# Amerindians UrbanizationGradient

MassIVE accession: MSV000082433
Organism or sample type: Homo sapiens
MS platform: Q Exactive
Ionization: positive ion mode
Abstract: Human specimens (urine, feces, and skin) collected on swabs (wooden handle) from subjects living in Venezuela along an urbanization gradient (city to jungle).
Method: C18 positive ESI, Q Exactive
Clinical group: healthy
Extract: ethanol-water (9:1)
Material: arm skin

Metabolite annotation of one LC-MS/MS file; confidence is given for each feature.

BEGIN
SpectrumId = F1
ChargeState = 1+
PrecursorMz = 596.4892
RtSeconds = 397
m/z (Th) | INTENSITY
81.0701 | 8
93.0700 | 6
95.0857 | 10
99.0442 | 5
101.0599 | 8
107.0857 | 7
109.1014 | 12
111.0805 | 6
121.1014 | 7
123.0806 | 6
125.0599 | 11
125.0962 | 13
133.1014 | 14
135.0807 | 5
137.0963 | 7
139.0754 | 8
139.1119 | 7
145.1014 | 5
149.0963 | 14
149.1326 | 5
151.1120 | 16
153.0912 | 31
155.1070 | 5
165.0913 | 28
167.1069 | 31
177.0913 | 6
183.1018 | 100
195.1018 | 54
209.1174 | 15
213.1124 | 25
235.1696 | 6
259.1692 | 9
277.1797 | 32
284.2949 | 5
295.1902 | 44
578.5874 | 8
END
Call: Ion C35H66NO6+, likely [M+NH4]+ of C35H62O6; structure open. (p = 0.93)

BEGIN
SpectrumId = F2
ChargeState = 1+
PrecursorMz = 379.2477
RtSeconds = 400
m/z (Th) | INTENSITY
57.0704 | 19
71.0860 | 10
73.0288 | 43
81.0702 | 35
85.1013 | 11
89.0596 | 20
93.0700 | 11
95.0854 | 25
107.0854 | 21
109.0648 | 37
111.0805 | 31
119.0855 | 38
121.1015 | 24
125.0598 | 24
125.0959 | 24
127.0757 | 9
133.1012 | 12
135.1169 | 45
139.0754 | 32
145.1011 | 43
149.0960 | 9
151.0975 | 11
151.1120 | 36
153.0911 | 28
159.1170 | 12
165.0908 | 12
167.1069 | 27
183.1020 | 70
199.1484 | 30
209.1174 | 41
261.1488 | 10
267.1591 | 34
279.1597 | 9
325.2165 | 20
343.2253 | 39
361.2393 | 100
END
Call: Composition C22H35O5+; not identified further. (p = 0.99)

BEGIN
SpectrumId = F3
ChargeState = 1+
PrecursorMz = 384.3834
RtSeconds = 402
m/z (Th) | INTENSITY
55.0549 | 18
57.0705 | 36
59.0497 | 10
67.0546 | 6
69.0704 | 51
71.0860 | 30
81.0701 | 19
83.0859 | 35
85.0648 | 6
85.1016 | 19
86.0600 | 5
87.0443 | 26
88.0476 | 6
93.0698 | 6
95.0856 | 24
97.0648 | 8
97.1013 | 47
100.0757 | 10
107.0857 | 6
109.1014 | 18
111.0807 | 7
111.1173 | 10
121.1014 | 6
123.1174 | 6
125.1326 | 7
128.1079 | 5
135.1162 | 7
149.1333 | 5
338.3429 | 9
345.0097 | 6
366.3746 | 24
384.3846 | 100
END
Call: Ion C24H50NO2+, likely [M+H]+ of C24H49NO2; structure open. Class: Fatty Acyls. (p = 0.80)

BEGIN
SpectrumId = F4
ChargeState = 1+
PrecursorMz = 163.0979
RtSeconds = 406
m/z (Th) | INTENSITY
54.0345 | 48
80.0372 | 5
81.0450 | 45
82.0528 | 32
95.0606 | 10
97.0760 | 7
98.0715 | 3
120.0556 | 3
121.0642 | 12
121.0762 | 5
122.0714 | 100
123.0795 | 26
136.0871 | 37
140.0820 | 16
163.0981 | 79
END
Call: Peaks explained: 122.0714 C6H8N3+, 54.0345 C3H4N+. Composition C8H11N4+; not identified further. (p = 1.00)

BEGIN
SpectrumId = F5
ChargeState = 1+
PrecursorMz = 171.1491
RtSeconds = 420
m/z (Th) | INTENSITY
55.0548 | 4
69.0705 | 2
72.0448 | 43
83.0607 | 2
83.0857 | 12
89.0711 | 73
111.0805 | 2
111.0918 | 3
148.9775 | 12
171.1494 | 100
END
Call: Assigned ions: 89.0711 C3H9N2O+, 72.0448 C3H6NO+. Ion C9H19N2O+, likely [M+H]+ of C9H18N2O; structure open. (p = 0.91).
Possible structures for C9H18N2O [M+H]+ (probability): 3-Cyclohexyl-1,1-dimethylurea, CN(C)C(=O)NC1CCCCC1, p=0.28; not listed, p=0.72

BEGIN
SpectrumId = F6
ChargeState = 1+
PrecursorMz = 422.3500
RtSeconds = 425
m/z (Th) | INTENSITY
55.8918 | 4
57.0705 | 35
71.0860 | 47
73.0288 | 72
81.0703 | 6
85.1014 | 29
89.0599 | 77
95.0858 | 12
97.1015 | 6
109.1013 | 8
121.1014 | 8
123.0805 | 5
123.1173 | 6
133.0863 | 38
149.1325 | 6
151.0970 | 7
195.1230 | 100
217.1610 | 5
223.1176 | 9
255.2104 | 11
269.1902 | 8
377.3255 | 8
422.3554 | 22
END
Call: Fragment formulas: 195.1230 C8H19O5+, 95.0858 C7H11+, 85.1014 C6H13+, 73.0288 C3H5O2+, 71.0860 C5H11+, 57.0705 C4H9+. Ion C22H48NO6+, likely [M+NH4]+ of C22H44O6; structure open. Class: Carboxylic acids and derivatives. (p = 0.92).
Possible structures for C22H44O6 [M+NH4]+ (probability): CCCCCCCCCCCCCOCCOCCOCCOCCOC=O (in silico), p=0.20; not listed, p=0.80

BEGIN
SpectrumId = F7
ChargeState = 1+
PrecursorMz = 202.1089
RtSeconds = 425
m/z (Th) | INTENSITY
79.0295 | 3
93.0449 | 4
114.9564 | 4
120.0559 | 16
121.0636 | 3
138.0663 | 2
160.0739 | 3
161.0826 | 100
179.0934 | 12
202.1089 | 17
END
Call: Composition C10H12N5+; not identified further. (p = 1.00)

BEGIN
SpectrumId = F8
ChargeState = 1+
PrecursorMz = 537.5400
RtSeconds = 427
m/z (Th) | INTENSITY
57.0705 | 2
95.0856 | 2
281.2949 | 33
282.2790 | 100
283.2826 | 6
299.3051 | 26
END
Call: Not annotated.

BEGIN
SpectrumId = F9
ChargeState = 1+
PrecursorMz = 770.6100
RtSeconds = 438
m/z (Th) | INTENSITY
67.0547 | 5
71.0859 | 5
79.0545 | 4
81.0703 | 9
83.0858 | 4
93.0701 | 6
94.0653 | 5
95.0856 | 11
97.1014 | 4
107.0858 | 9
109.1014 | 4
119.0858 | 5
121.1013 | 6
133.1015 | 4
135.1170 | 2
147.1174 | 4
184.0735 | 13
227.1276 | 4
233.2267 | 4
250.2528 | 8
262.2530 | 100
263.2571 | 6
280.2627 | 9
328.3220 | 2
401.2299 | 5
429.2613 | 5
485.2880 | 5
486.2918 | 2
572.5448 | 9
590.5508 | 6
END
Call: Ion C44H84NO9+, likely [M+H]+ of C44H83NO9; structure open. Class: Sphingolipids. (p = 0.96)

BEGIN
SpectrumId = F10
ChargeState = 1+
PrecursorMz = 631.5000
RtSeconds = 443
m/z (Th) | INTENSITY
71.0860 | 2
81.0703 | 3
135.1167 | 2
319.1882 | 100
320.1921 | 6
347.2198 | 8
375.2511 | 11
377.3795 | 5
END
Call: Unassigned.

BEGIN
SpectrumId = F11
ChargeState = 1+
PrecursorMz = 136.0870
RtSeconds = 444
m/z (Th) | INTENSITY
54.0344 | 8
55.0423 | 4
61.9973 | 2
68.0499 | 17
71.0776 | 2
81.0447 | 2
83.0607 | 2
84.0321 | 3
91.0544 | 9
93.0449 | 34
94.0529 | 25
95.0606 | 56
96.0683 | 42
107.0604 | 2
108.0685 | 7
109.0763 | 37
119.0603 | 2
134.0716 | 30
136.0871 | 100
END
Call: Assigned ions: 109.0763 C6H9N2+, 95.0606 C5H7N2+, 93.0449 C5H5N2+, 81.0447 C4H5N2+, 68.0499 C4H6N+, 54.0344 C3H4N+. Composition C7H10N3+; not identified further. (p = 1.00)

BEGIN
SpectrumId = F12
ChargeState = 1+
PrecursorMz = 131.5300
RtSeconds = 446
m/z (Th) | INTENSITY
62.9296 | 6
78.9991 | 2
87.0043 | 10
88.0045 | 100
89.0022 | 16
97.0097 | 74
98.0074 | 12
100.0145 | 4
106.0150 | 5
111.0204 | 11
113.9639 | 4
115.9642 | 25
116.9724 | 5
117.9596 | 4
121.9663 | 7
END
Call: Unassigned.

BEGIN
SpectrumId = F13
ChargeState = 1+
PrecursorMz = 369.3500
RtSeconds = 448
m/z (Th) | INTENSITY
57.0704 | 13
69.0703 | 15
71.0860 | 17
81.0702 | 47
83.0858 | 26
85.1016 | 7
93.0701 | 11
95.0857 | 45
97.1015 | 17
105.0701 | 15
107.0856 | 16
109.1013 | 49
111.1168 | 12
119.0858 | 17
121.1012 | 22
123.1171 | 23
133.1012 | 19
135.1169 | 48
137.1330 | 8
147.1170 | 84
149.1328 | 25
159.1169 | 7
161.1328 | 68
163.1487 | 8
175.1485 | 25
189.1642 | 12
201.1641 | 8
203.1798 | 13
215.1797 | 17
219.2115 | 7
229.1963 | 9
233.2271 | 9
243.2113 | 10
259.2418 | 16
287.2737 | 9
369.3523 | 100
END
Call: Composition C27H45+; not identified further. Class: Steroids and steroid derivatives. (p = 1.00)

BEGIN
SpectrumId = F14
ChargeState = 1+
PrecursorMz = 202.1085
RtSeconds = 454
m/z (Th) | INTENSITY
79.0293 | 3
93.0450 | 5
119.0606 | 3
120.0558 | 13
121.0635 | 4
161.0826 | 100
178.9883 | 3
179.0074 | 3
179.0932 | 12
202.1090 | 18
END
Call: Peaks explained: 161.0826 C8H9N4+, 120.0558 C6H6N3+, 93.0450 C5H5N2+. Composition C10H12N5+; not identified further. (p = 1.00)

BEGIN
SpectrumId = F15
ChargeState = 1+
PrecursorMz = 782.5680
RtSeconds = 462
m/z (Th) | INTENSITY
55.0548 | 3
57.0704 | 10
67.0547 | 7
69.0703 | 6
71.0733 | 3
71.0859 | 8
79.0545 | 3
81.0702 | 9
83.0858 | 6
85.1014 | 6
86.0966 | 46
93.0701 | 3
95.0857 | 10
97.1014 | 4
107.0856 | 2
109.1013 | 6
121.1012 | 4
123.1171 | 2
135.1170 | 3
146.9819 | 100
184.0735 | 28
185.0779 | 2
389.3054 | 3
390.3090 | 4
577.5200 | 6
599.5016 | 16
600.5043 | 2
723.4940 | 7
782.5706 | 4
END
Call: Fragments: 146.9819 C2H5NaO4P+, 95.0857 C7H11+, 86.0966 C5H12N+. Lipid PC 34:1 (C42H82NO8P, [M+Na]+); chains and positions are not fixed. (p = 0.92)

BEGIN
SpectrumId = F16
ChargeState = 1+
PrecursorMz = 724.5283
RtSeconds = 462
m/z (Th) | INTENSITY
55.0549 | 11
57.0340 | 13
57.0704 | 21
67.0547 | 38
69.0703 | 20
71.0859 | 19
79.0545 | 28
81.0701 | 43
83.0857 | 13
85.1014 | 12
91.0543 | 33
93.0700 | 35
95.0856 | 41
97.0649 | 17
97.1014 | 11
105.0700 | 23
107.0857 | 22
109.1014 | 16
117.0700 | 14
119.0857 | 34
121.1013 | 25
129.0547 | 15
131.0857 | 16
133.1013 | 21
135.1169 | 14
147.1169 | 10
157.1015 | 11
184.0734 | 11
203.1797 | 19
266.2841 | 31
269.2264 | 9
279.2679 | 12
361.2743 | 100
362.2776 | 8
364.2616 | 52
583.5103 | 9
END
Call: Assigned ions: 364.2616 C18H39NO4P+, 361.2743 C23H37O3+. Composition C41H75NO7P+; not identified further. Class: Glycerophospholipids. (p = 1.00)

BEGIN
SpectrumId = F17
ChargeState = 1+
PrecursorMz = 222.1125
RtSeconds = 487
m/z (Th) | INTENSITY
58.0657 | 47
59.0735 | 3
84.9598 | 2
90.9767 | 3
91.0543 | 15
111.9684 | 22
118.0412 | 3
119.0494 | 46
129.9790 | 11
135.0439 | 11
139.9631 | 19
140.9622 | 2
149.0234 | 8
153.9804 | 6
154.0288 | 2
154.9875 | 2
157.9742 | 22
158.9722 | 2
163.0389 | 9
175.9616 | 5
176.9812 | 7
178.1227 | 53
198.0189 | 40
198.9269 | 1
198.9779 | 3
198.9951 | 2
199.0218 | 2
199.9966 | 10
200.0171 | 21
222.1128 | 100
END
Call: Composition C12H16NO3+; not identified further. (p = 1.00).
Possible structures for C12H16NO3 [M]+ (probability): C[N+](C)(C)CC(=O)c1ccc(C(=O)O)cc1 (in silico), p=0.10; C[N+](C)(C)C(C(=O)O)C(=O)c1ccccc1 (in silico), p=0.10; not listed, p=0.80

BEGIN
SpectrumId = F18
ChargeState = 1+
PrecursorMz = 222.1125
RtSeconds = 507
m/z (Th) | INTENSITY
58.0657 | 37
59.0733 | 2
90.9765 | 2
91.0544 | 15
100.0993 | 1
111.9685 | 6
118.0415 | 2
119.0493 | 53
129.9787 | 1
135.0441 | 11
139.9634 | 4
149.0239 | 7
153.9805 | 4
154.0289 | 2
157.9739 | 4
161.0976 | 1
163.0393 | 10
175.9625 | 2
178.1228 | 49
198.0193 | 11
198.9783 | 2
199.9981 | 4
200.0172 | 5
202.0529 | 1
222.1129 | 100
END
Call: Composition C12H16NO3+; not identified further. (p = 1.00).
Possible structures for C12H16NO3 [M]+ (probability): C[N+](C)(C)CC(=O)c1ccc(C(=O)O)cc1 (in silico), p=0.10; C[N+](C)(C)C(C(=O)O)C(=O)c1ccccc1 (in silico), p=0.10; not listed, p=0.80
